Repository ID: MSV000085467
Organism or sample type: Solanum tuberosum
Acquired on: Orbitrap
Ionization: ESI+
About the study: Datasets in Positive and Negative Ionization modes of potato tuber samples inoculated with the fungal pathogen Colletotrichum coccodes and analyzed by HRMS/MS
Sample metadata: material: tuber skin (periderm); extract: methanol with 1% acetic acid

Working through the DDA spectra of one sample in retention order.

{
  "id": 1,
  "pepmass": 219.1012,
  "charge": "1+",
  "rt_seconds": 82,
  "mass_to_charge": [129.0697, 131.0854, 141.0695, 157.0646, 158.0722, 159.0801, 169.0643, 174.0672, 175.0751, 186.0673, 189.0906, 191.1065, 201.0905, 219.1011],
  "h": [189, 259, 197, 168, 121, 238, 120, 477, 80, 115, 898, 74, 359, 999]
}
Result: Composition C13H15O3+; not identified further. Estimated probability 1.00.
Peaks: 219.1011 = C13H15O3+ precursor | 201.0905 = C13H13O2+ (loss of H2O) | 191.1065 = C12H15O2+ (loss of CO) | 189.0906 = C12H13O2+ (loss of CH2O) | 186.0673 = C12H10O2+• | 175.0751 = C11H11O2+ (loss of C2H4O) | 174.0672 = C11H10O2+• | 169.0643 = C12H9O+ (loss of CH6O2) | 159.0801 = C11H11O+ (loss of C2H4O2) | 158.0722 = C11H10O+• | 157.0646 = C11H9O+ (loss of C2H6O2) | 141.0695 = C11H9+ (loss of C2H6O3) | 131.0854 = C10H11+ (loss of C3H4O3) | 129.0697 = C10H9+ (loss of C3H6O3)

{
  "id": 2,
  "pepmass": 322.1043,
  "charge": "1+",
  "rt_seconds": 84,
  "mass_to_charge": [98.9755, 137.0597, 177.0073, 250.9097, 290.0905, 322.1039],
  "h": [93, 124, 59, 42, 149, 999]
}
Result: No annotation.

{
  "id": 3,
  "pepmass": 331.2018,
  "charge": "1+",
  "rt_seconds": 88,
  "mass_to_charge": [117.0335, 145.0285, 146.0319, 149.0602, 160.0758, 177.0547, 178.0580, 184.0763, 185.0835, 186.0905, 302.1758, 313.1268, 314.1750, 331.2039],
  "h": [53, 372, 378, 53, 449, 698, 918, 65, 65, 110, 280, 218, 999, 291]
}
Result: Not annotated.

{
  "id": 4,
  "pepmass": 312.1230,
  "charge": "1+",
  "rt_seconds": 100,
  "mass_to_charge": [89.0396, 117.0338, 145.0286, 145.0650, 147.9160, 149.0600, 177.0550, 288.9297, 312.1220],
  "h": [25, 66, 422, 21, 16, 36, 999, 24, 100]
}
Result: Composition C18H18NO4+; not identified further. Estimated probability 1.00.
Peaks: 312.1220 = C18H18NO4+ precursor | 177.0550 = C10H9O3+ (loss of C8H9NO) | 145.0286 = C9H5O2+ (loss of C9H13NO2) | 117.0338 = C8H5O+ (loss of C10H13NO3)

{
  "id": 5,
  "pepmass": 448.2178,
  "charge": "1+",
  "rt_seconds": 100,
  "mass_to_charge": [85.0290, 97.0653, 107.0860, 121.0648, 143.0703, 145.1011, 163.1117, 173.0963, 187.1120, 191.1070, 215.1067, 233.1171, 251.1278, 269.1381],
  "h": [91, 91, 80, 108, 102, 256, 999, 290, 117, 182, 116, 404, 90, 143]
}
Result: C20H34NO10+; most likely C20H30O10 as [M+NH4]+. No structure assigned. Estimated probability 0.96.
Ranked candidates for C20H30O10 [M+NH4]+: CC(C=CC(=O)O)=CC=CCC(OC1OC(CO)C(O)C(O)C1O)C(C)CC(=O)O (0.41) | none of these (0.59)
Peaks: 269.1381 = C14H21O5+ (loss of C6H13NO5) | 251.1278 = C14H19O4+ (loss of C6H15NO6) | 233.1171 = C14H17O3+ | 215.1067 = C14H15O2+ | 191.1070 = C12H15O2+ | 187.1120 = C13H15O+ | 173.0963 = C12H13O+ | 163.1117 = C11H15O+ | 145.1011 = C11H13+ | 143.0703 = C7H11O3+ | 121.0648 = C8H9O+ | 107.0860 = C8H11+ | 97.0653 = C6H9O+ | 85.0290 = C4H5O2+

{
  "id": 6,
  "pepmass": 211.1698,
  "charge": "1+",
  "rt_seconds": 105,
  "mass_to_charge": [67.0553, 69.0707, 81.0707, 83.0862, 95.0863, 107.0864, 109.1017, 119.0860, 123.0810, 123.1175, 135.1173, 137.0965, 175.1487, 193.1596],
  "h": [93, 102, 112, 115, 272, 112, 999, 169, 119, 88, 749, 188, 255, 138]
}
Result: Composition C13H23O2+; not identified further. Estimated probability 1.00.
Peaks: 193.1596 = C13H21O+ (loss of H2O) | 175.1487 = C13H19+ (loss of 2 H2O) | 137.0965 = C9H13O+ (loss of C4H10O) | 135.1173 = C10H15+ (loss of C3H8O2) | 123.1175 = C9H15+ (loss of C4H8O2) | 123.0810 = C8H11O+ (loss of C5H12O) | 109.1017 = C8H13+ (loss of C5H10O2) | 107.0864 = C8H11+ (loss of C5H12O2) | 95.0863 = C7H11+ (loss of C6H12O2) | 83.0862 = C6H11+ (loss of C7H12O2) | 81.0707 = C6H9+ (loss of C7H14O2) | 69.0707 = C5H9+ (loss of C8H14O2) | 67.0553 = C5H7+ (loss of C8H16O2)

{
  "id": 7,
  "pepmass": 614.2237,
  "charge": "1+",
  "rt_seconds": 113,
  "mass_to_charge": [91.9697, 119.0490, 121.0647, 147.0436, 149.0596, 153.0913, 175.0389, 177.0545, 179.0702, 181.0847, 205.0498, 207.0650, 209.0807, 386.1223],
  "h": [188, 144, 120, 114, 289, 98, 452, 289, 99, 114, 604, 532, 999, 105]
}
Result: No annotation.

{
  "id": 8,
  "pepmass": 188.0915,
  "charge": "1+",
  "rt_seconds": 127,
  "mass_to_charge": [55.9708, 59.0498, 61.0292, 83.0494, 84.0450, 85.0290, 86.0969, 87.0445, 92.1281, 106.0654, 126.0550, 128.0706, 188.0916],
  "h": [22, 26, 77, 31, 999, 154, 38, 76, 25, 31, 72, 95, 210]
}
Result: Composition C8H14NO4+; not identified further. Estimated probability 1.00.
Peaks: 188.0916 = C8H14NO4+ precursor | 128.0706 = C6H10NO2+ (loss of C2H4O2) | 126.0550 = C6H8NO2+ (loss of C2H6O2) | 87.0445 = C4H7O2+ (loss of C4H7NO2) | 85.0290 = C4H5O2+ (loss of C4H9NO2) | 84.0450 = C4H6NO+ (loss of C4H8O3) | 61.0292 = C2H5O2+ (loss of C6H9NO2)

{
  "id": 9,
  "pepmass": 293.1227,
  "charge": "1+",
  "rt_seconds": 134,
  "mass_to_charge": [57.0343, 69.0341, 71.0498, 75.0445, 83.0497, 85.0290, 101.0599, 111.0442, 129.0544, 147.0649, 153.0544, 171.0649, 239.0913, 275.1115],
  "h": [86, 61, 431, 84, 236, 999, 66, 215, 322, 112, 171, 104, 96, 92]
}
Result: Composition C12H21O8+; not identified further. Estimated probability 1.00.
Peaks: 239.0913 = C12H15O5+ (loss of 3 H2O) | 171.0649 = C8H11O4+ (loss of C4H10O4) | 153.0544 = C8H9O3+ (loss of C4H12O5) | 147.0649 = C6H11O4+ (loss of C6H10O4) | 129.0544 = C6H9O3+ (loss of C6H12O5) | 111.0442 = C6H7O2+ (loss of C6H14O6) | 101.0599 = C5H9O2+ (loss of C7H12O6) | 85.0290 = C4H5O2+ | 83.0497 = C5H7O+ | 75.0445 = C3H7O2+ | 71.0498 = C4H7O+ | 69.0341 = C4H5O+ | 57.0343 = C3H5O+

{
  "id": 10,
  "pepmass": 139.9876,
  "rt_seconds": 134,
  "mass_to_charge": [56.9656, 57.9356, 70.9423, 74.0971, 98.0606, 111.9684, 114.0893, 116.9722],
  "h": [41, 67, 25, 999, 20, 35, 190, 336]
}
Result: Unassigned.

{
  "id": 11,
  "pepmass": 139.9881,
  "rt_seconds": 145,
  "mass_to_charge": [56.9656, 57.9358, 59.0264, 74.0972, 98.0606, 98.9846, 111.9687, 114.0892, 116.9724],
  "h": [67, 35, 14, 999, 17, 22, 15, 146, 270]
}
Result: No annotation.

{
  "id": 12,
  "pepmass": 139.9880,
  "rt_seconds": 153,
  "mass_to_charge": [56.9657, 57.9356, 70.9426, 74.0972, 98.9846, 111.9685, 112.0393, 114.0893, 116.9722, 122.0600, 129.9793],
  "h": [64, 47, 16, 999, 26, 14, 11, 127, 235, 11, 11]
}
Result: Not annotated.

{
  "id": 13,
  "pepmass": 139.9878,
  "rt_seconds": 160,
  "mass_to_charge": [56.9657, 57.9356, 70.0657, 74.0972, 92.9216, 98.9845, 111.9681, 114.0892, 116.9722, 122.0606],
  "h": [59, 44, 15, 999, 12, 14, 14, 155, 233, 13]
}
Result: No annotation.

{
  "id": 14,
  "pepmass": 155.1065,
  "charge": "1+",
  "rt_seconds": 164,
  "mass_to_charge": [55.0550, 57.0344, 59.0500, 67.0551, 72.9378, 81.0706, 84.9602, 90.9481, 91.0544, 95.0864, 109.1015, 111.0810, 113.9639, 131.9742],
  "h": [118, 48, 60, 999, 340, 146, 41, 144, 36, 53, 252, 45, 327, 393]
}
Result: C9H15O2+; most likely C9H14O2 as [M+H]+. No structure assigned. Estimated probability 0.90.
Peaks: 111.0810 = C7H11O+ (loss of C2H4O) | 109.1015 = C8H13+ (loss of CH2O2) | 95.0864 = C7H11+ (loss of C2H4O2) | 81.0706 = C6H9+ (loss of C3H6O2) | 67.0551 = C5H7+ (loss of C4H8O2) | 59.0500 = C3H7O+ (loss of C6H8O) | 57.0344 = C3H5O+ (loss of C6H10O) | 55.0550 = C4H7+ (loss of C5H8O2)

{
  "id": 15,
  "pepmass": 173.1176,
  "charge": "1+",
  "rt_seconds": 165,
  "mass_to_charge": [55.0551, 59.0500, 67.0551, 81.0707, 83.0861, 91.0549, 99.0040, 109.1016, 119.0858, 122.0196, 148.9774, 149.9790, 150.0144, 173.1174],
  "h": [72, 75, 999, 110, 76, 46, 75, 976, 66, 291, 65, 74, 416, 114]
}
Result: C9H17O3+; most likely C9H16O3 as [M+H]+. No structure assigned. Estimated probability 0.96.
Ranked candidates for C9H16O3 [M+H]+: FA 9:1+1O, O=CCCCCCCCC(=O)O (0.11) | none of these (0.89)
Peaks: 173.1174 = C9H17O3+ precursor | 119.0858 = C9H11+ (loss of 3 H2O) | 109.1016 = C8H13+ (loss of CH2O2 + H2O) | 91.0549 = C7H7+ (loss of C2H10O3) | 83.0861 = C6H11+ (loss of C3H6O3) | 81.0707 = C6H9+ (loss of C3H8O3) | 67.0551 = C5H7+ (loss of C4H10O3) | 59.0500 = C3H7O+ (loss of C6H10O2) | 55.0551 = C4H7+ (loss of C5H10O3)

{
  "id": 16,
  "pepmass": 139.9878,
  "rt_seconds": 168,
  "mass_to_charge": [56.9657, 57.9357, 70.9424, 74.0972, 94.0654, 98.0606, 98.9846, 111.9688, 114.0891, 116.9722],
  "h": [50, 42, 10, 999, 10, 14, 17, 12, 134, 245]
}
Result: Unknown.

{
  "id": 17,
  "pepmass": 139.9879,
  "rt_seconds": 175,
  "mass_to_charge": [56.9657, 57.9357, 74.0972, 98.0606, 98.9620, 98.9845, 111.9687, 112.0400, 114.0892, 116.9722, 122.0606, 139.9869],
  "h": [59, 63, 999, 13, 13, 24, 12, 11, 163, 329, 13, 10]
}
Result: Unassigned.

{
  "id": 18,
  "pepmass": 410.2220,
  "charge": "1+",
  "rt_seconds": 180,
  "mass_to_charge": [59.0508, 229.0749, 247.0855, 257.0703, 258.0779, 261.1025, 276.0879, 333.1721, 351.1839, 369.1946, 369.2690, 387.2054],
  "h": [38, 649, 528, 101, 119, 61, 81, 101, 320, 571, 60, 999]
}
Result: No confident match or formula.

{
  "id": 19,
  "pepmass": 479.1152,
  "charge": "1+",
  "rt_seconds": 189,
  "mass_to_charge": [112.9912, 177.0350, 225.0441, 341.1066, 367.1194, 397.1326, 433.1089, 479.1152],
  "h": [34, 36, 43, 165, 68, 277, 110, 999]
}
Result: Not annotated.

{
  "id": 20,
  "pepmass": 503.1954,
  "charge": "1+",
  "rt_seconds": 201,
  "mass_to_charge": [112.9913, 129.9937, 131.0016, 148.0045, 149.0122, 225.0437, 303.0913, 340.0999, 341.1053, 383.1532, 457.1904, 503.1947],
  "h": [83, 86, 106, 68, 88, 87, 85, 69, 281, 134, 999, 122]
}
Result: Unknown.

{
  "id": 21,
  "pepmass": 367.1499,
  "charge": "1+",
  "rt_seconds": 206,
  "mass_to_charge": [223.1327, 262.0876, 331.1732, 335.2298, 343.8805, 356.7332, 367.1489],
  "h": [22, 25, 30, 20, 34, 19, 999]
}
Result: No confident match or formula.

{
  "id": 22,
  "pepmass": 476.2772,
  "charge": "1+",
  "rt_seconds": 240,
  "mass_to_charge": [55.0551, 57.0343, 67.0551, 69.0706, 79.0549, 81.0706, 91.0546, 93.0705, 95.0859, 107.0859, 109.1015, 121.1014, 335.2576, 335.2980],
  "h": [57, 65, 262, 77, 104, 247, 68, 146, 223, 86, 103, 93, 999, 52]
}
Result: Lipid: LPE 18:3 (C23H42NO7P, [M+H]+). The chain is known only by its carbons and double bonds.
Peaks: 335.2576 = C21H35O3+ (loss of C2H8NO4P) | 121.1014 = C9H13+ | 109.1015 = C8H13+ | 107.0859 = C8H11+ | 95.0859 = C7H11+ | 93.0705 = C7H9+ | 91.0546 = C7H7+ | 81.0706 = C6H9+ | 79.0549 = C6H7+ | 69.0706 = C5H9+ | 67.0551 = C5H7+ | 57.0343 = C3H5O+ | 55.0551 = C4H7+

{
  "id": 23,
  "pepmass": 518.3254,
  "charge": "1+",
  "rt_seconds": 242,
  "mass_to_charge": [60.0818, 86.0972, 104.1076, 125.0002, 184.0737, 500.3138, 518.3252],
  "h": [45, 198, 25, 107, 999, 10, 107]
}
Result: Level 3: LPC 18:3 | C26H48NO7P | [M+H]+. Double-bond position and branching are not determined.
Peaks: 518.3252 = C26H49NO7P+ precursor | 184.0737 = C5H15NO4P+ | 125.0002 = C2H6O4P+ | 86.0972 = C5H12N+ | 60.0818 = C3H10N+

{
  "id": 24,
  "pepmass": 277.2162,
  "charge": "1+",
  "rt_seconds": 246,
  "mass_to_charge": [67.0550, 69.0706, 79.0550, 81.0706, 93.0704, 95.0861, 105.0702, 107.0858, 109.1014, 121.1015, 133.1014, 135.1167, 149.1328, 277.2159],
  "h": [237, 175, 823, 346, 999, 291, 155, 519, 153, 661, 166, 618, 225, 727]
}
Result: Composition C18H29O2+; not identified further. Likely class: Fatty Acyls. Estimated probability 1.00.
Peaks: 277.2159 = C18H29O2+ precursor | 149.1328 = C11H17+ (loss of C7H12O2) | 135.1167 = C10H15+ (loss of C8H14O2) | 133.1014 = C10H13+ (loss of C8H16O2) | 121.1015 = C9H13+ (loss of C9H16O2) | 109.1014 = C8H13+ (loss of C10H16O2) | 107.0858 = C8H11+ (loss of C10H18O2) | 105.0702 = C8H9+ (loss of C10H20O2) | 95.0861 = C7H11+ (loss of C11H18O2) | 93.0704 = C7H9+ (loss of C11H20O2) | 81.0706 = C6H9+ (loss of C12H20O2) | 79.0550 = C6H7+ (loss of C12H22O2) | 69.0706 = C5H9+ | 67.0550 = C5H7+

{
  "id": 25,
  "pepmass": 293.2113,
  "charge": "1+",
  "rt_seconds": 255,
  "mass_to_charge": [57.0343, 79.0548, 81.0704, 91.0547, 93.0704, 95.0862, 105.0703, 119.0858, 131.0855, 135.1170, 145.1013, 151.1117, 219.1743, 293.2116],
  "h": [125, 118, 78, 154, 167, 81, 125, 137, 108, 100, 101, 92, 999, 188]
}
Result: Composition C18H29O3+; not identified further. Estimated probability 1.00.
Peaks: 293.2116 = C18H29O3+ precursor | 219.1743 = C15H23O+ (loss of C3H6O2) | 151.1117 = C10H15O+ (loss of C8H14O2) | 145.1013 = C11H13+ (loss of C7H16O3) | 135.1170 = C10H15+ (loss of C8H14O3) | 131.0855 = C10H11+ (loss of C8H18O3) | 119.0858 = C9H11+ (loss of C9H18O3) | 105.0703 = C8H9+ (loss of C10H20O3) | 95.0862 = C7H11+ (loss of C11H18O3) | 93.0704 = C7H9+ | 91.0547 = C7H7+ | 81.0704 = C6H9+ | 79.0548 = C6H7+ | 57.0343 = C3H5O+

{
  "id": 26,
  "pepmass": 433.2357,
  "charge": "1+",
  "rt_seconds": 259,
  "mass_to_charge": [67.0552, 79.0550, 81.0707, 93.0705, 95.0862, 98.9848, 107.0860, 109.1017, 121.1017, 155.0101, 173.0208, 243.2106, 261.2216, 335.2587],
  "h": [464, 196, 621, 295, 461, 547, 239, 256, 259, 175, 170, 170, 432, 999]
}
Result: C21H38O7P+; most likely C21H37O7P as [M+H]+. No structure assigned. Estimated probability 0.92.
Peaks: 335.2587 = C21H35O3+ (loss of H3PO4) | 261.2216 = C18H29O+ (loss of C3H9O6P) | 243.2106 = C18H27+ (loss of C3H11O7P) | 173.0208 = C3H10O6P+ | 155.0101 = C3H8O5P+ | 121.1017 = C9H13+ | 109.1017 = C8H13+ | 107.0860 = C8H11+ | 98.9848 = H4O4P+ | 95.0862 = C7H11+ | 93.0705 = C7H9+ | 81.0707 = C6H9+ | 79.0550 = C6H7+ | 67.0552 = C5H7+

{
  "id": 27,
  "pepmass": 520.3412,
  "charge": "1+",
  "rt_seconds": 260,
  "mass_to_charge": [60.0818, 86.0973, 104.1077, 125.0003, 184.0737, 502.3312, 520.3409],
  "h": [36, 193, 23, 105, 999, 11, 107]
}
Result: LPC 18:2, C26H50NO7P, [M+H]+; lysophosphatidylcholine by its class-specific fragments.
Peaks: 520.3409 = C26H51NO7P+ precursor | 184.0737 = C5H15NO4P+ | 125.0003 = C2H6O4P+ | 86.0973 = C5H12N+

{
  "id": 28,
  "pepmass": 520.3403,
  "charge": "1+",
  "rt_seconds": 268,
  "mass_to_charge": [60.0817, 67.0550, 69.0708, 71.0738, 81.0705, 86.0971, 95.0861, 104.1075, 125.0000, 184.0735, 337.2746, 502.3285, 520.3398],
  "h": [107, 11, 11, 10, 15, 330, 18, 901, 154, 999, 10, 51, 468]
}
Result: LPC 18:2, C26H50NO7P, [M+H]+; lysophosphatidylcholine by its class-specific fragments. The chain is known only by its carbons and double bonds.
Peaks: 520.3398 = C26H51NO7P+ precursor | 502.3285 = C26H49NO6P+ (loss of H2O) | 184.0735 = C5H15NO4P+ | 125.0000 = C2H6O4P+ | 104.1075 = C5H14NO+ | 86.0971 = C5H12N+ | 60.0817 = C3H10N+

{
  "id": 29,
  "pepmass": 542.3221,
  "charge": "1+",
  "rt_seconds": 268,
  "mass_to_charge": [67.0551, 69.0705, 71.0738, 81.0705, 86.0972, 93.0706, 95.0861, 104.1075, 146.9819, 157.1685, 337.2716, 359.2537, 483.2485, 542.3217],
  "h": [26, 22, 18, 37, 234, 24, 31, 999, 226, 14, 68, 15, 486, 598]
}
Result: Composition C26H50NNaO7P+; not identified further. Estimated probability 0.97.
Peaks: 542.3217 = C26H50NNaO7P+ precursor | 483.2485 = C23H41NaO7P+ (loss of C3H9N) | 337.2716 = C19H38NaO3+ | 146.9819 = C2H5NaO4P+ | 104.1075 = C5H14NO+ | 86.0972 = C5H12N+

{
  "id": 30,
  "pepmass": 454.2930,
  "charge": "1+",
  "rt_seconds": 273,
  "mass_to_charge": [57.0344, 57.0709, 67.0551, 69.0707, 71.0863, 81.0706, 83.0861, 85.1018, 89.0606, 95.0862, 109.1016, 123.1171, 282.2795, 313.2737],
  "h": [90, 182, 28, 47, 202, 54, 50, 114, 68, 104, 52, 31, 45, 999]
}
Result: Lipid: LPE 16:0 (C21H44NO7P, [M+H]+). Branching and the place of the chain on the backbone are not determined.
Peaks: 313.2737 = C19H37O3+ (loss of C2H8NO4P) | 282.2795 = C18H36NO+ (loss of C3H9O6P) | 109.1016 = C8H13+ | 95.0862 = C7H11+ | 89.0606 = C4H9O2+ | 85.1018 = C6H13+ | 83.0861 = C6H11+ | 81.0706 = C6H9+ | 71.0863 = C5H11+ | 69.0707 = C5H9+ | 57.0709 = C4H9+ | 57.0344 = C3H5O+

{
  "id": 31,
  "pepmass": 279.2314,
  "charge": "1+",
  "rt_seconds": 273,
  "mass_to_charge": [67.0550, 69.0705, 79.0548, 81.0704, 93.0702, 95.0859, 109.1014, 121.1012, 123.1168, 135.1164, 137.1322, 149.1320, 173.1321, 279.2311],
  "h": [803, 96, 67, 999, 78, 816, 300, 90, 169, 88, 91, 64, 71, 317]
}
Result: Composition C18H31O2+; not identified further. Estimated probability 1.00.
Peaks: 279.2311 = C18H31O2+ precursor | 149.1320 = C11H17+ (loss of C7H14O2) | 137.1322 = C10H17+ (loss of C8H14O2) | 135.1164 = C10H15+ (loss of C8H16O2) | 123.1168 = C9H15+ (loss of C9H16O2) | 121.1012 = C9H13+ (loss of C9H18O2) | 109.1014 = C8H13+ (loss of C10H18O2) | 95.0859 = C7H11+ (loss of C11H20O2) | 93.0702 = C7H9+ (loss of C11H22O2) | 81.0704 = C6H9+ (loss of C12H22O2) | 79.0548 = C6H7+ | 69.0705 = C5H9+ | 67.0550 = C5H7+

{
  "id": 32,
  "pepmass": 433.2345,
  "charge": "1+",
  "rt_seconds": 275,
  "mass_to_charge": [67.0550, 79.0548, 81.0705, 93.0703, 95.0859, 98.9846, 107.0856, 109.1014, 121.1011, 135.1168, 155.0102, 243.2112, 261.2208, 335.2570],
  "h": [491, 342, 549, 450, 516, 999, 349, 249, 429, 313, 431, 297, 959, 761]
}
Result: C21H38O7P+; most likely C21H37O7P as [M+H]+. No structure assigned. Likely class: Glycerophospholipids. Estimated probability 0.92.
Peaks: 335.2570 = C21H35O3+ (loss of H3PO4) | 261.2208 = C18H29O+ (loss of C3H9O6P) | 243.2112 = C18H27+ (loss of C3H11O7P) | 155.0102 = C3H8O5P+ | 135.1168 = C10H15+ | 121.1011 = C9H13+ | 109.1014 = C8H13+ | 107.0856 = C8H11+ | 98.9846 = H4O4P+ | 95.0859 = C7H11+ | 93.0703 = C7H9+ | 81.0705 = C6H9+ | 79.0548 = C6H7+ | 67.0550 = C5H7+

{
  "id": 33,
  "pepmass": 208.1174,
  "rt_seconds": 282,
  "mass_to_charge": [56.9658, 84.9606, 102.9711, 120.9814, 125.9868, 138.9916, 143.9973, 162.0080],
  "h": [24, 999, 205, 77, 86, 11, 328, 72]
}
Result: No annotation.
